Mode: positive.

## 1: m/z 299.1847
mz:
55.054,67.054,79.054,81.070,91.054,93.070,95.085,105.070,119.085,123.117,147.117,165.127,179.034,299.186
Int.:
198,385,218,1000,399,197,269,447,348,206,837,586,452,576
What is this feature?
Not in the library, but it fragments like FA 12:2;O2 offset by +70.0419 = +C4H6O. Likely C16H26O5, observed as [M+H]+. The scaffold is a hypothesis. Observed at 162 s.
Annotated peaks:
  m/z 55.054 C4H7+
  m/z 67.054 C5H7+
  m/z 79.054 C6H7+
  m/z 81.070 C6H9+
  m/z 91.054 C7H7+
  m/z 93.070 C7H9+
  m/z 95.085 C7H11+
  m/z 105.070 C8H9+ (C8H18O5 lost)
  m/z 119.085 C9H11+ (C7H16O5 lost)
  m/z 123.117 C9H15+ (C7H12O5 lost)
  m/z 147.117 C11H15+ (C5H12O5 lost)
  m/z 165.127 C11H17O+ (C5H10O4 lost)
  m/z 299.186 C16H27O5+ precursor

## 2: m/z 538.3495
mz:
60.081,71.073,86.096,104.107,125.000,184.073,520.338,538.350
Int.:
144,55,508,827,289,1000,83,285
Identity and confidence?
[M+H]+ of LPC 18:1;O, C26H52NO8P. Observed at 163 s.
Annotated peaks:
  m/z 60.081 C3H10N+
  m/z 86.096 C5H12N+
  m/z 104.107 C5H14NO+
  m/z 125.000 C2H6O4P+
  m/z 184.073 C5H15NO4P+
  m/z 520.338 C26H51NO7P+ (H2O lost)
  m/z 538.350 C26H53NO8P+ precursor

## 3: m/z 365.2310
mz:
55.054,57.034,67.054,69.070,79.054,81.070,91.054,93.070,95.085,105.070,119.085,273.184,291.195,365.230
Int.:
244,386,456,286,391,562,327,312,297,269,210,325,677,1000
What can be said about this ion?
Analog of 5-(1,2,4a,5-tetramethyl-7-oxo-3,4,8,8a-tetrahydro-2H-naphthalen-1-yl)-3-methylpentanoic acid (CC1=CC(=O)CC2C1(C)CCC(C)C2(C)CCC(C)CC(=O)O); mass difference +43.9898, +CO2. Ion C21H33O5+, neutral C21H32O5. The link is tentative. Observed at 167 s.
Annotated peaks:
  m/z 55.054 C4H7+
  m/z 67.054 C5H7+
  m/z 69.070 C5H9+
  m/z 79.054 C6H7+
  m/z 81.070 C6H9+
  m/z 91.054 C7H7+
  m/z 93.070 C7H9+
  m/z 95.085 C7H11+
  m/z 105.070 C8H9+
  m/z 119.085 C9H11+
  m/z 365.230 C21H33O5+ precursor

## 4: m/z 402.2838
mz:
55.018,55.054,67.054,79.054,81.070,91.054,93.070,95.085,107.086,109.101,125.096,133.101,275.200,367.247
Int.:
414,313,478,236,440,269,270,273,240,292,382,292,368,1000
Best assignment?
Ion C21H40NO6+, likely [M+NH4]+ of C21H36O6; structure open. Observed at 174 s.
Annotated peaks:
  m/z 55.018 C3H3O+
  m/z 55.054 C4H7+
  m/z 67.054 C5H7+
  m/z 79.054 C6H7+
  m/z 81.070 C6H9+
  m/z 91.054 C7H7+
  m/z 93.070 C7H9+
  m/z 95.085 C7H11+
  m/z 107.086 C8H11+
  m/z 109.101 C8H13+
  m/z 125.096 C8H13O+
  m/z 133.101 C10H13+
  m/z 275.200 C18H27O2+ (C3H13NO4 lost)
  m/z 367.247 C21H35O5+ (H2O + NH3 lost)

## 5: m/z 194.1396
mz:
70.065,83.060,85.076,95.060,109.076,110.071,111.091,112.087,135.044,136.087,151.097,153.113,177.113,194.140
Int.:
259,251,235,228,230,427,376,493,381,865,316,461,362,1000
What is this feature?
Tentative composition C9H16N5+. Observed at 313 s.
Annotated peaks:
  m/z 70.065 C4H8N+ (C5H8N4 lost)
  m/z 83.060 C4H7N2+ (C5H9N3 lost)
  m/z 85.076 C4H9N2+ (C5H7N3 lost)
  m/z 95.060 C5H7N2+ (C4H9N3 lost)
  m/z 109.076 C6H9N2+ (C3H7N3 lost)
  m/z 110.071 C5H8N3+ (C4H8N2 lost)
  m/z 111.091 C6H11N2+ (C3H5N3 lost)
  m/z 112.087 C5H10N3+ (C4H6N2 lost)
  m/z 136.087 C7H10N3+ (C2H6N2 lost)
  m/z 151.097 C7H11N4+ (C2H5N lost)
  m/z 153.113 C7H13N4+ (C2H3N lost)
  m/z 194.140 C9H16N5+ precursor

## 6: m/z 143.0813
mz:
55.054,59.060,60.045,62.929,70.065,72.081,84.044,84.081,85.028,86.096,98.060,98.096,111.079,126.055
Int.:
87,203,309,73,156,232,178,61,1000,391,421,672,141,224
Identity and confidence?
The ion is C6H11N2O2+. Observed at 290 s.
Annotated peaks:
  m/z 55.054 C4H7+ (C2H4N2O2 lost)
  m/z 59.060 C2H7N2+ (C4H4O2 lost)
  m/z 60.045 C2H6NO+ (C4H5NO lost)
  m/z 70.065 C4H8N+ (C2H3NO2 lost)
  m/z 72.081 C4H10N+ (C2HNO2 lost)
  m/z 84.044 C4H6NO+ (C2H5NO lost)
  m/z 84.081 C5H10N+ (CHNO2 lost)
  m/z 85.028 C4H5O2+ (C2H6N2 lost)
  m/z 98.060 C5H8NO+ (CH3NO lost)
  m/z 126.055 C6H8NO2+ (NH3 lost)

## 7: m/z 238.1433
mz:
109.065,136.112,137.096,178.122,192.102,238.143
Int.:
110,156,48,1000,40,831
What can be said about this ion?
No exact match. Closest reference: a known compound, CC(=O)N1CCc2ccccc2C1CC(=O)O ([M+H]+ 234.1125), shifted by +4.0313 (+H4). That gives C13H19NO3 ([M+H]+). The link is tentative. Observed at 164 s.
Annotated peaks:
  m/z 136.112 C9H14N+ (C4H6O3 lost)
  m/z 178.122 C11H16NO+ (C2H4O2 lost)
  m/z 192.102 C11H14NO2+ (C2H6O lost)
  m/z 238.143 C13H20NO3+ precursor

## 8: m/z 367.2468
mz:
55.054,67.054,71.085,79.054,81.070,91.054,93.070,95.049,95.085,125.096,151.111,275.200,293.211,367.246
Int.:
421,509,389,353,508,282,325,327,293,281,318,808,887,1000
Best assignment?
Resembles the [M+H-H2O]+ spectrum of FA 18:2;O3 (m/z 311.2217); the precursor differs by +C3H4O. Ion formula C21H35O5+. The link is tentative. Observed at 179 s.
Annotated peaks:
  m/z 55.054 C4H7+
  m/z 67.054 C5H7+
  m/z 79.054 C6H7+
  m/z 81.070 C6H9+
  m/z 91.054 C7H7+
  m/z 93.070 C7H9+
  m/z 95.049 C6H7O+
  m/z 95.085 C7H11+
  m/z 125.096 C8H13O+
  m/z 151.111 C10H15O+
  m/z 275.200 C18H27O2+ (C3H8O3 lost)
  m/z 293.211 C18H29O3+ (C3H6O2 lost)
  m/z 367.246 C21H35O5+ precursor

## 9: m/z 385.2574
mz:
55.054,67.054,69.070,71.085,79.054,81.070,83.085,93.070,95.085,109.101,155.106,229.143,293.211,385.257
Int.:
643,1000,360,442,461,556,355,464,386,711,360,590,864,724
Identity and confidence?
Best formula C21H36O6 as [M+H]+; not identified further. Observed at 157 s.
Annotated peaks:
  m/z 55.054 C4H7+
  m/z 67.054 C5H7+
  m/z 69.070 C5H9+
  m/z 71.085 C5H11+
  m/z 79.054 C6H7+
  m/z 81.070 C6H9+
  m/z 83.085 C6H11+
  m/z 93.070 C7H9+
  m/z 95.085 C7H11+
  m/z 109.101 C8H13+
  m/z 155.106 C9H15O2+
  m/z 229.143 C12H21O4+ (C9H16O2 lost)
  m/z 293.211 C18H29O3+ (C3H8O3 lost)
  m/z 385.257 C21H37O6+ precursor

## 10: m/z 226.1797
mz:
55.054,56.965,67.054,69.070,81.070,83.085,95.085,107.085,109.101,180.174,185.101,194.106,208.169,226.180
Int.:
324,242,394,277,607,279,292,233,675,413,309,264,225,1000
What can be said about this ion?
The ion is C13H24NO2+. Observed at 158 s.
Annotated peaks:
  m/z 55.054 C4H7+ (C9H17NO2 lost)
  m/z 67.054 C5H7+ (C8H17NO2 lost)
  m/z 69.070 C5H9+ (C8H15NO2 lost)
  m/z 81.070 C6H9+ (C7H15NO2 lost)
  m/z 83.085 C6H11+ (C7H13NO2 lost)
  m/z 95.085 C7H11+ (C6H13NO2 lost)
  m/z 107.085 C8H11+ (C5H13NO2 lost)
  m/z 109.101 C8H13+ (C5H11NO2 lost)
  m/z 180.174 C12H22N+ (CH2O2 lost)
  m/z 208.169 C13H22NO+ (H2O lost)
  m/z 226.180 C13H24NO2+ precursor

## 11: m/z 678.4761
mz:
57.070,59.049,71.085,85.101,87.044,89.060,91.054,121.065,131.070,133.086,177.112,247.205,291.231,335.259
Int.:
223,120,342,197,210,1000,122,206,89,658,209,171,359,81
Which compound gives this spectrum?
The ion is C35H68NO11+. Observed at 183 s.
Annotated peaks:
  m/z 57.070 C4H9+
  m/z 59.049 C3H7O+
  m/z 71.085 C5H11+
  m/z 85.101 C6H13+
  m/z 87.044 C4H7O2+
  m/z 89.060 C4H9O2+
  m/z 91.054 C7H7+
  m/z 121.065 C8H9O+
  m/z 131.070 C6H11O3+
  m/z 133.086 C6H13O3+
  m/z 177.112 C8H17O4+
  m/z 247.205 C17H27O+
  m/z 291.231 C19H31O2+

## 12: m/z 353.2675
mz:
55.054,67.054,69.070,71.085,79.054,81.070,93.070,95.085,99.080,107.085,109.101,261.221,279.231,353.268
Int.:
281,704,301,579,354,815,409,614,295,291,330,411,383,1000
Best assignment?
The ion is C21H37O4+. Observed at 177 s.
Annotated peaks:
  m/z 55.054 C4H7+
  m/z 67.054 C5H7+
  m/z 69.070 C5H9+
  m/z 71.085 C5H11+
  m/z 79.054 C6H7+
  m/z 81.070 C6H9+
  m/z 93.070 C7H9+
  m/z 95.085 C7H11+
  m/z 99.080 C6H11O+
  m/z 107.085 C8H11+
  m/z 109.101 C8H13+
  m/z 261.221 C18H29O+ (C3H8O3 lost)
  m/z 279.231 C18H31O2+ (C3H6O2 lost)
  m/z 353.268 C21H37O4+ precursor

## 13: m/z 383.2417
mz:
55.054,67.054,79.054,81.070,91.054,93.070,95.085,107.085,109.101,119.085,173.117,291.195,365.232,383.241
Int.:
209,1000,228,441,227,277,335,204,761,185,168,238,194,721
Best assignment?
Tentative composition C21H35O6+. Observed at 169 s.
Annotated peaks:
  m/z 55.054 C4H7+
  m/z 67.054 C5H7+
  m/z 79.054 C6H7+
  m/z 81.070 C6H9+
  m/z 91.054 C7H7+
  m/z 93.070 C7H9+
  m/z 95.085 C7H11+
  m/z 107.085 C8H11+
  m/z 109.101 C8H13+
  m/z 119.085 C9H11+
  m/z 173.117 C9H17O3+
  m/z 291.195 C18H27O3+ (C3H8O3 lost)
  m/z 365.232 C21H33O5+ (H2O lost)
  m/z 383.241 C21H35O6+ precursor

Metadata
Organism or sample type: Mus musculus
Acquired on: Q Exactive
Study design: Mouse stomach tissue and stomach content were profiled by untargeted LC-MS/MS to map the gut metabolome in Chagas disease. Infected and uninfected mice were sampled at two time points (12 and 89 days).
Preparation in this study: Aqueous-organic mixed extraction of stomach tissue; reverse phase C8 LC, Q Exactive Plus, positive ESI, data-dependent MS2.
Sample metadata: material: stomach tissue; method: C8 reverse phase, positive ESI, Q Exactive Plus, ddMS2
Title: Mice GIMap Stomach Positive
Repository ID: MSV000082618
